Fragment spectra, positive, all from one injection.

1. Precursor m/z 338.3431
93.0702|53 95.0864|77 [C7H11+] 97.0657|56 97.1010|65 [C7H13+] 100.0759|68 [C5H10NO+] 107.0861|73 [C8H11+] 109.1016|57 [C8H13+] 111.0807|72 111.1167|35 [C8H15+] 114.0908|82 [C6H12NO+] 121.1013|85 [C9H13+] 125.0964|42 [C8H13O+] 128.1083|30 135.1176|100 [C10H15+] 139.1131|41 142.1216|38 149.1330|48 [C11H17+] 177.1633|27 [C13H21+] 296.3327|30 [C20H42N+] 303.3031|49 321.3153|30 [C22H41O+] 338.3419|68 [C22H44NO+ (precursor)]
C22H43NO, [M+H]+: FA 22:1 amide or an isomer (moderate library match). Retention 13.7 min.

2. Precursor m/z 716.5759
97.0644|5 [C6H9O+] 121.1013|5 [C9H13+] 135.1186|7 184.0740|7 247.2346|10 254.2509|5 262.2577|7 264.2693|16 [C18H34N+] 272.2613|13 275.2000|5 [C18H27O2+] 277.2255|6 282.2787|38 [C18H36NO+] 293.2124|7 [C18H29O3+] 300.2892|5 [C18H38NO2+] 313.2718|6 417.2651|5 518.4904|15 536.5040|100 [C34H66NO3+] 537.5046|37 538.5076|11 554.5131|17 [C34H68NO4+] 555.5134|12 [C38H67O2+]
C40H78NO9+; most likely C40H77NO9 as [M+H]+. No structure assigned. Class: Sphingolipids. (p = 0.94). Retention 14.6 min.

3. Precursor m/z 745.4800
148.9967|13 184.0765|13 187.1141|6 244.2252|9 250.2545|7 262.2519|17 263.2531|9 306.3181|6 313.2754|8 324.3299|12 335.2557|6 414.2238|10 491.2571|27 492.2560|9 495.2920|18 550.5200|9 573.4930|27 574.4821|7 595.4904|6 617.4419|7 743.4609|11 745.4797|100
No annotation. Retention 14.3 min.

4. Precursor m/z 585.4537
107.0857|14 [C8H11+] 109.1016|13 [C8H13+] 119.0853|13 [C9H11+] 121.1013|16 [C9H13+] 131.0856|13 [C10H11+] 133.1006|18 [C10H13+] 135.1169|21 [C10H15+] 145.1009|15 [C11H13+] 147.1172|24 [C11H15+] 159.1177|19 [C12H15+] 161.1332|16 [C12H17+] 173.1331|21 [C13H17+] 187.1484|13 [C14H19+] 215.1795|17 [C16H23+] 233.1905|14 [C16H25O+] 261.2218|19 [C18H29O+] 307.2269|22 [C19H31O3+] 309.2421|13 [C19H33O3+] 335.2599|22 [C21H35O3+] 493.4045|15 [C34H53O2+] 567.4431|23 [C37H59O4+] 585.4514|100 [C37H61O5+ (precursor)]
The ion is C37H61O5+. Class: Glycerolipids. (p = 1.00). Retention 13.8 min.

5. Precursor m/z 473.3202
127.1034|2 133.1022|2 147.1205|2 177.1287|3 249.0675|31 [C13H14O3P+] 250.0703|9 257.2370|3 282.8497|2 305.1322|76 [C17H22O3P+] 306.1312|18 307.1349|2 361.1942|100 [C21H30O3P+] 362.1100|3 362.1993|21 363.1966|3 383.3020|3 417.2500|19 418.2558|5
C29H46O3P+; most likely C29H45O3P as [M+H]+. No structure assigned. Class: Benzene and substituted derivatives. (p = 0.93). Retention 13.8 min.
Ranked candidates for C29H45O3P [M+H]+: 25% CC(C)(C)c1ccc(OP(C)(=O)Oc2ccc(C(C)(C)C)cc2C(C)(C)C)c(C(C)(C)C)c1; 14% bis(2,4-ditert-butylphenyl) methyl phosphite, COP(Oc1ccc(C(C)(C)C)cc1C(C)(C)C)Oc1ccc(C(C)(C)C)cc1C(C)(C)C; 11% Cc1cc(C(C)(C)C)c(OP(O)Oc2ccc(C(C)(C)C)cc2C(C)(C)C)c(C(C)(C)C)c1; 50% something else

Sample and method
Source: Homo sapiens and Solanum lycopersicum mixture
MS platform: maXis
Material: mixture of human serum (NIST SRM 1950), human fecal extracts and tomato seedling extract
Extract: 70/30 methanol/water, SPE Oasis HLB
Serum percent: 0
Project: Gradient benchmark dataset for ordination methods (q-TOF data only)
Keywords: Non targeted LC-MS/MS, metabolomics, Benchmarking dataset, Gradient benchmarking dataset, Pyramid benchmarking dataset
